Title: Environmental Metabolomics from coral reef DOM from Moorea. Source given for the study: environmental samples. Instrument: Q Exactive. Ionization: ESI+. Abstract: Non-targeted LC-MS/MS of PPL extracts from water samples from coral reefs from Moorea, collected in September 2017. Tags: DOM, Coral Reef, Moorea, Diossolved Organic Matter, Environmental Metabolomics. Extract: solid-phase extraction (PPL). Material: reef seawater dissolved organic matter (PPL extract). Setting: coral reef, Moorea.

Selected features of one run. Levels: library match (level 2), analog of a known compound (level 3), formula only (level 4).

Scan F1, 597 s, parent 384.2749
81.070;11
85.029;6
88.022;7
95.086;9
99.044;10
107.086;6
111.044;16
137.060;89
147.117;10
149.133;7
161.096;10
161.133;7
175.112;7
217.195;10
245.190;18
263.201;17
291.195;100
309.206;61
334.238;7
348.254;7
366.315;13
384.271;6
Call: Ion formula probably C21H38NO5+. Confidence 0.78.
Peak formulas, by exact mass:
- 81.070 = C6H9+
- 85.029 = C4H5O2+
- 95.086 = C7H11+
- 99.044 = C5H7O2+
- 107.086 = C8H11+
- 111.044 = C6H7O2+
- 137.060 = C8H9O2+
- 147.117 = C11H15+
- 149.133 = C11H17+
- 161.096 = C11H13O+
- 161.133 = C12H17+
- 175.112 = C12H15O+
- 217.195 = C16H25+ loss of C5H13NO5
- 263.201 = C17H27O2+ loss of C4H11NO3
- 291.195 = C18H27O3+ loss of C3H11NO2
- 309.206 = C18H29O4+ loss of C3H9NO
- 334.238 = C20H32NO3+ loss of CH6O2
- 348.254 = C21H34NO3+ loss of 2 H2O
- 384.271 = C21H38NO5+ precursor

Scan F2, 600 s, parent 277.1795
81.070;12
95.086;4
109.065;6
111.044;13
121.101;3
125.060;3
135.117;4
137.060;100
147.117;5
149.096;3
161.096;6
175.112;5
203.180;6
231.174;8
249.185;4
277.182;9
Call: Ion formula C17H25O3+; adduct and structure open. Confidence 1.00.
Peak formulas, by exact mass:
- 81.070 = C6H9+ loss of C11H16O3
- 109.065 = C7H9O+ loss of C10H16O2
- 111.044 = C6H7O2+ loss of C11H18O
- 137.060 = C8H9O2+ loss of C9H16O
- 147.117 = C11H15+ loss of C6H10O3
- 161.096 = C11H13O+ loss of C6H12O2
- 175.112 = C12H15O+ loss of C5H10O2
- 203.180 = C15H23+ loss of C2H2O3
- 231.174 = C16H23O+ loss of CH2O2
- 249.185 = C16H25O2+ loss of CO
- 277.182 = C17H25O3+ precursor

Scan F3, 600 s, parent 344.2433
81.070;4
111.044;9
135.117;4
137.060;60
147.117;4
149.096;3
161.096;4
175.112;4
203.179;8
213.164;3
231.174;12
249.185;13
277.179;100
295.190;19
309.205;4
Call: Ion formula C18H34NO5+; adduct and structure open. Confidence 1.00.
Peak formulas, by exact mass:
- 111.044 = C6H7O2+
- 137.060 = C8H9O2+
- 161.096 = C11H13O+ loss of C7H21NO4
- 203.179 = C15H23+ loss of C3H11NO5
- 231.174 = C16H23O+ loss of C2H11NO4
- 249.185 = C16H25O2+ loss of C2H9NO3
- 277.179 = C17H25O3+ loss of CH9NO2
- 295.190 = C17H27O4+ loss of CH7NO
- 309.205 = C18H29O4+ loss of H2O + NH3

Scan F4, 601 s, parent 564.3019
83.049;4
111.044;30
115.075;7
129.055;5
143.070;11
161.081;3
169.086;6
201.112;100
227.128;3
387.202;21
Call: Ion formula C26H46NO12+; adduct and structure open. Class: Carboxylic acids and derivatives. Confidence 0.99.
Peak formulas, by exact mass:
- 111.044 = C6H7O2+
- 115.075 = C6H11O2+
- 129.055 = C6H9O3+
- 143.070 = C7H11O3+
- 169.086 = C9H13O3+
- 201.112 = C10H17O4+
- 387.202 = C19H31O8+ loss of C7H15NO4

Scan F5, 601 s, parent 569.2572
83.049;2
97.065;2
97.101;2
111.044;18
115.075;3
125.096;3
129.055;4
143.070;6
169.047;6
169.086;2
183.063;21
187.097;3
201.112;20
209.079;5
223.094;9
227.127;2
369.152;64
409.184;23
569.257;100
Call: Ion C26H42NaO12+, likely [M+Na]+ of C26H42O12; structure open. Class: Carboxylic acids and derivatives. Confidence 1.00.
Peak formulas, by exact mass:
- 111.044 = C6H7O2+
- 115.075 = C6H11O2+
- 125.096 = C8H13O+
- 129.055 = C6H9O3+
- 143.070 = C7H11O3+
- 169.047 = C6H10NaO4+
- 183.063 = C7H12NaO4+
- 201.112 = C10H17O4+
- 209.079 = C9H14NaO4+
- 223.094 = C10H16NaO4+
- 369.152 = C16H26NaO8+
- 409.184 = C19H30NaO8+ loss of C7H12O4
- 569.257 = C26H42NaO12+ precursor

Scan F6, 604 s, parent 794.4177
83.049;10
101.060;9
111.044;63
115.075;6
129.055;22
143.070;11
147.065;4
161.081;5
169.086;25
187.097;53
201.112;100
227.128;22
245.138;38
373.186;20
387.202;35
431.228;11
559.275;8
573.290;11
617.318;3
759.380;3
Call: Ion C37H64NO17+, likely [M+NH4]+ of C37H60O17; structure open. Confidence 0.90.
Peak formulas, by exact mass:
- 83.049 = C5H7O+
- 101.060 = C5H9O2+
- 111.044 = C6H7O2+
- 115.075 = C6H11O2+
- 129.055 = C6H9O3+
- 143.070 = C7H11O3+
- 161.081 = C7H13O4+
- 169.086 = C9H13O3+
- 187.097 = C9H15O4+
- 201.112 = C10H17O4+
- 227.128 = C12H19O4+
- 245.138 = C12H21O5+
- 373.186 = C18H29O8+
- 387.202 = C19H31O8+
- 431.228 = C21H35O9+
- 559.275 = C27H43O12+
- 573.290 = C28H45O12+

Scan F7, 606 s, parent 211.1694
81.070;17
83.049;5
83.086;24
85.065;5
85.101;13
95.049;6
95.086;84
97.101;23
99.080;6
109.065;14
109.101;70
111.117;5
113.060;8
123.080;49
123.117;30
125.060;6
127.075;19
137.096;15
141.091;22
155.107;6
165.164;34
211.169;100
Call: Ion C13H23O2+, likely [M+H]+ of C13H22O2; structure open. Confidence 0.99.
Peak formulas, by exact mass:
- 81.070 = C6H9+ loss of C7H14O2
- 83.049 = C5H7O+ loss of C8H16O
- 83.086 = C6H11+ loss of C7H12O2
- 85.065 = C5H9O+ loss of C8H14O
- 85.101 = C6H13+ loss of C7H10O2
- 95.049 = C6H7O+ loss of C7H16O
- 95.086 = C7H11+ loss of C6H12O2
- 97.101 = C7H13+ loss of C6H10O2
- 99.080 = C6H11O+ loss of C7H12O
- 109.065 = C7H9O+ loss of C6H14O
- 109.101 = C8H13+ loss of C5H10O2
- 111.117 = C8H15+ loss of C5H8O2
- 113.060 = C6H9O2+ loss of C7H14
- 123.080 = C8H11O+ loss of C5H12O
- 123.117 = C9H15+ loss of C4H8O2
- 125.060 = C7H9O2+ loss of C6H14
- 127.075 = C7H11O2+ loss of C6H12
- 137.096 = C9H13O+ loss of C4H10O
- 141.091 = C8H13O2+ loss of C5H10
- 155.107 = C9H15O2+ loss of C4H8
- 165.164 = C12H21+ loss of CH2O2
- 211.169 = C13H23O2+ precursor

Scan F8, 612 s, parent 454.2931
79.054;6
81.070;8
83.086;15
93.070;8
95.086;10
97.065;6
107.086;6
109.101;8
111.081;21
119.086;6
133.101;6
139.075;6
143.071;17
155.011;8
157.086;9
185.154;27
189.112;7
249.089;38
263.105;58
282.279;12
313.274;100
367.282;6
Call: Level 3: LPE 16:0 | C21H44NO7P | [M+H]+.
Peak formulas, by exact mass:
- 79.054 = C6H7+
- 81.070 = C6H9+
- 83.086 = C6H11+
- 93.070 = C7H9+
- 95.086 = C7H11+
- 97.065 = C6H9O+
- 107.086 = C8H11+
- 109.101 = C8H13+
- 111.081 = C7H11O+
- 119.086 = C9H11+
- 133.101 = C10H13+
- 139.075 = C8H11O2+
- 143.071 = C7H11O3+
- 155.011 = C3H8O5P+
- 157.086 = C8H13O3+
- 185.154 = C11H21O2+
- 189.112 = C9H17O4+
- 249.089 = C10H18O5P+
- 282.279 = C18H36NO+ loss of C3H9O6P
- 313.274 = C19H37O3+ loss of C2H8NO4P

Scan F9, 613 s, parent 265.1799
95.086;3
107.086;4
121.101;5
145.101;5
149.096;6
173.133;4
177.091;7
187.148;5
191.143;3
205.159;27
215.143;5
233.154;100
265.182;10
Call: Ion C16H25O3+, likely [M+H]+ of C16H24O3; structure open. Confidence 0.88.
Peak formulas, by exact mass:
- 121.101 = C9H13+ loss of C7H12O3
- 145.101 = C11H13+ loss of C5H12O3
- 149.096 = C10H13O+ loss of C6H12O2
- 173.133 = C13H17+ loss of C3H8O3
- 177.091 = C11H13O2+ loss of C5H12O
- 187.148 = C14H19+ loss of C2H6O3
- 205.159 = C14H21O+ loss of C2H4O2
- 215.143 = C15H19O+ loss of CH6O2
- 233.154 = C15H21O2+ loss of CH4O
- 265.182 = C16H25O3+ precursor

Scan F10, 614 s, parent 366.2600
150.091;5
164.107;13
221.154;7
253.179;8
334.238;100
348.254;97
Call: No annotation.

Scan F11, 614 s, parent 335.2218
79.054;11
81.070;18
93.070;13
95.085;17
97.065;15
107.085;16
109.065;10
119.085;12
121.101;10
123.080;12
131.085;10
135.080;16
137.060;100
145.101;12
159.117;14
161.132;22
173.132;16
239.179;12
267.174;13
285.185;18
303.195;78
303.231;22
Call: Ion formula C20H31O4+; adduct and structure open. Confidence 1.00.
Peak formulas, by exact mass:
- 79.054 = C6H7+
- 81.070 = C6H9+
- 93.070 = C7H9+
- 95.085 = C7H11+
- 97.065 = C6H9O+
- 107.085 = C8H11+
- 109.065 = C7H9O+
- 119.085 = C9H11+
- 121.101 = C9H13+
- 123.080 = C8H11O+
- 131.085 = C10H11+
- 135.080 = C9H11O+
- 137.060 = C8H9O2+ loss of C12H22O2
- 145.101 = C11H13+ loss of C9H18O4
- 159.117 = C12H15+ loss of C8H16O4
- 161.132 = C12H17+ loss of C8H14O4
- 173.132 = C13H17+ loss of C7H14O4
- 239.179 = C18H23+ loss of C2H8O4
- 267.174 = C19H23O+ loss of CH8O3
- 285.185 = C19H25O2+ loss of CH6O2
- 303.195 = C19H27O3+ loss of CH4O

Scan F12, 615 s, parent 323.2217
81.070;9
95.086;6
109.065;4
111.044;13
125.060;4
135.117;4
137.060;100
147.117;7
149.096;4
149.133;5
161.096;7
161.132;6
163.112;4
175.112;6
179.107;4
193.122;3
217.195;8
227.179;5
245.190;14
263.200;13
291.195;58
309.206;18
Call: Ion formula C19H31O4+; adduct and structure open. Confidence 0.97.
Peak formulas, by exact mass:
- 81.070 = C6H9+
- 95.086 = C7H11+
- 109.065 = C7H9O+
- 111.044 = C6H7O2+
- 125.060 = C7H9O2+ loss of C12H22O2
- 135.117 = C10H15+ loss of C9H16O4
- 137.060 = C8H9O2+ loss of C11H22O2
- 147.117 = C11H15+ loss of C8H16O4
- 149.096 = C10H13O+ loss of C9H18O3
- 149.133 = C11H17+ loss of C8H14O4
- 161.096 = C11H13O+ loss of C8H18O3
- 161.132 = C12H17+ loss of C7H14O4
- 163.112 = C11H15O+ loss of C8H16O3
- 175.112 = C12H15O+ loss of C7H16O3
- 179.107 = C11H15O2+ loss of C8H16O2
- 217.195 = C16H25+ loss of C3H6O4
- 227.179 = C17H23+ loss of C2H8O4
- 245.190 = C17H25O+ loss of C2H6O3
- 263.200 = C17H27O2+ loss of C2H4O2
- 291.195 = C18H27O3+ loss of CH4O
- 309.206 = C18H29O4+ loss of CH2

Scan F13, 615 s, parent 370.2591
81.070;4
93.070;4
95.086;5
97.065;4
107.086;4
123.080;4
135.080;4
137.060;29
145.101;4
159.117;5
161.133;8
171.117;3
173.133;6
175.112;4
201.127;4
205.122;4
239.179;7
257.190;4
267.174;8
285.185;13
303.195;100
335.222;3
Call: Ion C20H36NO5+, likely [M+NH4]+ of C20H32O5; structure open. Confidence 0.94.
Peak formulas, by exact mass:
- 81.070 = C6H9+
- 95.086 = C7H11+
- 97.065 = C6H9O+
- 135.080 = C9H11O+
- 137.060 = C8H9O2+
- 159.117 = C12H15+
- 161.133 = C12H17+
- 173.133 = C13H17+ loss of C7H19NO5
- 239.179 = C18H23+ loss of C2H13NO5
- 257.190 = C18H25O+ loss of C2H11NO4
- 267.174 = C19H23O+ loss of CH13NO4
- 285.185 = C19H25O2+ loss of CH11NO3
- 303.195 = C19H27O3+ loss of CH9NO2

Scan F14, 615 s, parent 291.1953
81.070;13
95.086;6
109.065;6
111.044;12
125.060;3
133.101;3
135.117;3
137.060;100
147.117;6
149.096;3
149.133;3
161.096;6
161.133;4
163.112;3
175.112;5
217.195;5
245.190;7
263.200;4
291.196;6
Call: Ion formula C18H27O3+; adduct and structure open. Confidence 0.99.
Peak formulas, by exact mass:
- 81.070 = C6H9+
- 95.086 = C7H11+ loss of C11H16O3
- 109.065 = C7H9O+ loss of C11H18O2
- 111.044 = C6H7O2+ loss of C12H20O
- 137.060 = C8H9O2+ loss of C10H18O
- 147.117 = C11H15+ loss of C7H12O3
- 161.096 = C11H13O+ loss of C7H14O2
- 161.133 = C12H17+ loss of C6H10O3
- 175.112 = C12H15O+ loss of C6H12O2
- 217.195 = C16H25+ loss of C2H2O3
- 245.190 = C17H25O+ loss of CH2O2
- 291.196 = C18H27O3+ precursor

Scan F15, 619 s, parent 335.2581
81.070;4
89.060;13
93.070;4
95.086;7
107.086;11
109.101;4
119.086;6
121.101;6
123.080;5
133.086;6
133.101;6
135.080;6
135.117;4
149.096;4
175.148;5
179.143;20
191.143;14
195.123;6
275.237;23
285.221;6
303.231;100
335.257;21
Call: Ion C21H35O3+, likely [M+H]+ of C21H34O3; structure open. Confidence 0.87.
Peak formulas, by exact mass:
- 81.070 = C6H9+
- 93.070 = C7H9+
- 95.086 = C7H11+
- 107.086 = C8H11+
- 109.101 = C8H13+
- 119.086 = C9H11+
- 121.101 = C9H13+
- 123.080 = C8H11O+
- 133.101 = C10H13+
- 135.080 = C9H11O+
- 135.117 = C10H15+
- 149.096 = C10H13O+ loss of C11H22O2
- 175.148 = C13H19+ loss of C8H16O3
- 179.143 = C12H19O+ loss of C9H16O2
- 191.143 = C13H19O+ loss of C8H16O2
- 275.237 = C19H31O+ loss of C2H4O2
- 285.221 = C20H29O+ loss of CH6O2
- 303.231 = C20H31O2+ loss of CH4O
- 335.257 = C21H35O3+ precursor

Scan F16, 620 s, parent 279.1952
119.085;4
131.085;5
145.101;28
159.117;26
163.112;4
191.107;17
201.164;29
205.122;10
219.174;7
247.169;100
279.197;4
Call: Ion formula C17H27O3+; adduct and structure open. Confidence 1.00.
Peak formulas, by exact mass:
- 131.085 = C10H11+ loss of C7H16O3
- 145.101 = C11H13+ loss of C6H14O3
- 159.117 = C12H15+ loss of C5H12O3
- 191.107 = C12H15O2+ loss of C5H12O
- 201.164 = C15H21+ loss of C2H6O3
- 205.122 = C13H17O2+ loss of C4H10O
- 219.174 = C15H23O+ loss of C2H4O2
- 247.169 = C16H23O2+ loss of CH4O
- 279.197 = C17H27O3+ precursor

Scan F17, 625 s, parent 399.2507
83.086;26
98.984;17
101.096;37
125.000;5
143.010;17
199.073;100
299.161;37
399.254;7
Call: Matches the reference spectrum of Tri(butoxyethyl)phosphate. Formula C18H39O7P, ion [M+H]+, structure CCCCOCCOP(=O)(OCCOCCCC)OCCOCCCC. Class: Organic acids and derivatives / Organic phosphoric acids and derivatives.
Peak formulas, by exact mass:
- 83.086 = C6H11+
- 98.984 = H4O4P+
- 101.096 = C6H13O+ (*CCOCCCC)
- 125.000 = C2H6O4P+
- 143.010 = C2H8O5P+
- 199.073 = C6H16O5P+
- 299.161 = C12H28O6P+ (*OP(=O)(OCCOCCCC)OCCOCCCC)
- 399.254 = C18H40O7P+ precursor

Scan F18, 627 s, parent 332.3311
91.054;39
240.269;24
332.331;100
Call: Benzyl-dimethyl-tetradecylammonium, CCCCCCCCCCCCCC[N+](C)(C)Cc1ccccc1 or a close isomer (C23H42N, [M]+). Confidence 0.99.
Peak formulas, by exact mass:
- 91.054 = C7H7+
- 240.269 = C16H34N+ loss of C7H8
- 332.331 = C23H42N+ precursor
Chance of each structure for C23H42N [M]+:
- 0.99 Benzyl-dimethyl-tetradecylammonium, CCCCCCCCCCCCCC[N+](C)(C)Cc1ccccc1
- 0.01 none of these

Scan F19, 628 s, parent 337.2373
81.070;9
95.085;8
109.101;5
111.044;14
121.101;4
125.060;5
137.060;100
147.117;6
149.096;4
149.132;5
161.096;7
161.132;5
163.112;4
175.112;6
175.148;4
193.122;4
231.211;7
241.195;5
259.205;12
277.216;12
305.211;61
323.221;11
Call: Ion formula C20H33O4+; adduct and structure open. Confidence 1.00.
Peak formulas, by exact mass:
- 81.070 = C6H9+
- 95.085 = C7H11+
- 109.101 = C8H13+
- 111.044 = C6H7O2+
- 125.060 = C7H9O2+
- 137.060 = C8H9O2+
- 147.117 = C11H15+ loss of C9H18O4
- 149.132 = C11H17+ loss of C9H16O4
- 161.096 = C11H13O+ loss of C9H20O3
- 161.132 = C12H17+ loss of C8H16O4
- 175.112 = C12H15O+ loss of C8H18O3
- 175.148 = C13H19+ loss of C7H14O4
- 193.122 = C12H17O2+ loss of C8H16O2
- 231.211 = C17H27+ loss of C3H6O4
- 241.195 = C18H25+ loss of C2H8O4
- 259.205 = C18H27O+ loss of C2H6O3
- 277.216 = C18H29O2+ loss of C2H4O2
- 305.211 = C19H29O3+ loss of CH4O
- 323.221 = C19H31O4+ loss of CH2

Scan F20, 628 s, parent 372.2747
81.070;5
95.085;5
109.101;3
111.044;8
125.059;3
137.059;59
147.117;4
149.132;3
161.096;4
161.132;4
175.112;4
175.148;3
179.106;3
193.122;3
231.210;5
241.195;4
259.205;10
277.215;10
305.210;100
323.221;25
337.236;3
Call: Ion formula C20H38NO5+; adduct and structure open. Confidence 0.99.
Peak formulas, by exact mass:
- 81.070 = C6H9+
- 95.085 = C7H11+
- 111.044 = C6H7O2+
- 137.059 = C8H9O2+
- 231.210 = C17H27+ loss of C3H11NO5
- 241.195 = C18H25+ loss of C2H13NO5
- 259.205 = C18H27O+ loss of C2H11NO4
- 277.215 = C18H29O2+ loss of C2H9NO3
- 305.210 = C19H29O3+ loss of CH9NO2
- 323.221 = C19H31O4+ loss of CH7NO
